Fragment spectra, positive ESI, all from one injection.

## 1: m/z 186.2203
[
109.094, 23.5
117.977, 21.9
130.158, 100.0 [C8H20N+]
146.167, 6.4
]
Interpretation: Composition C12H28N+; not identified further. Class: Organonitrogen compounds. tR 23.4 min.

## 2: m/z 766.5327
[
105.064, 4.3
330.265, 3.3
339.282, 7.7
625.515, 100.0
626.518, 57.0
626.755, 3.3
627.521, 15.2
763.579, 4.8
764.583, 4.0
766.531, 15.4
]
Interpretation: Lipid: PE 38:5 (C43H76NO8P, [M+H]+). Only the total of carbons and double bonds is known. tR 23.0 min.

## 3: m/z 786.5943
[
98.977, 1.1
104.110, 3.9
125.001, 6.9
127.001, 0.7 [C5H3O4+]
184.076, 11.1 [C12H10NO+]
185.076, 2.2
747.662, 0.7
769.618, 0.8
770.660, 1.0
786.594, 100.0 [C44H85NO8P+ (precursor)]
]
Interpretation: Composition C44H85NO8P+; not identified further. Class: Glycerophospholipids. tR 24.0 min.

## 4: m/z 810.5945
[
86.087, 0.9
87.094, 1.2
98.981, 2.9
104.100, 6.3
124.996, 17.4
184.071, 18.2 [C5H15NO4P+]
627.509, 1.0
752.542, 1.0
806.946, 1.0
810.590, 100.0 [C46H85NO8P+ (precursor)]
]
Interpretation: Level 3: PC 38:4 | C46H84NO8P | [M+H]+. Only the total of carbons and double bonds is known. tR 20.7 min.

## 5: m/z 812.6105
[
98.978, 2.2
104.098, 3.9
124.997, 10.8
184.073, 15.4 [C5H15NO4P+]
410.679, 1.2
507.351, 1.3
525.376, 1.3
756.545, 1.3 [C42H79NO8P+]
809.653, 1.2
812.608, 100.0 [C46H87NO8P+ (precursor)]
]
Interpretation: Level 3: PC 38:3 | C46H86NO8P | [M+H]+. Only the total of carbons and double bonds is known. tR 24.7 min.

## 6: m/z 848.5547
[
104.105, 47.5
109.095, 38.6
184.074, 100.0
766.583, 35.6
772.285, 47.5
782.562, 36.6
790.493, 81.2
791.450, 44.5
794.574, 56.4 [C45H81NO8P+]
832.572, 44.5
]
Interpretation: Lipid PC 38:4 (C46H84NO8P, [M+K]+); chains and positions are not fixed. Another ion of the same compound would help confirm this. tR 22.1 min.

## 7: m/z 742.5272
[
95.082, 5.2
107.081, 2.0
184.072, 2.1
306.274, 6.9
339.279, 2.1
601.515, 100.0 [C39H69O4+]
602.515, 50.0 [C38H68NO4+]
603.525, 8.6
740.531, 2.0
742.534, 13.0
]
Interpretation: C41H77NO8P+; most likely C41H76NO8P as [M+H]+. No structure assigned. Class: Glycerophospholipids. tR 24.1 min.

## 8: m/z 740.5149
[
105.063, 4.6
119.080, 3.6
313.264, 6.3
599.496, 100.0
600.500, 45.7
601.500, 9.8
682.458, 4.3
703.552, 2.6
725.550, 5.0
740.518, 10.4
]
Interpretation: Composition C41H75NO8P+; not identified further. Class: Glycerophospholipids. tR 22.6 min.

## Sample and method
Organism or sample type: Homo sapiens
Instrument: micrOTOF-Q II
Method: reverse phase C18, ESI positive, micrOTOF-Q II
Material: blood
Clinical group: COVID-19 (SARS-CoV-2), hospitalized
Extract: acetonitrile-methanol (1:1)
Project: Randomized clinical trial for the treatment of moderate to severe cases of the disease caused by the new coronavirus-2019 with chloroquine and placebo versus chloroquine and colchicine
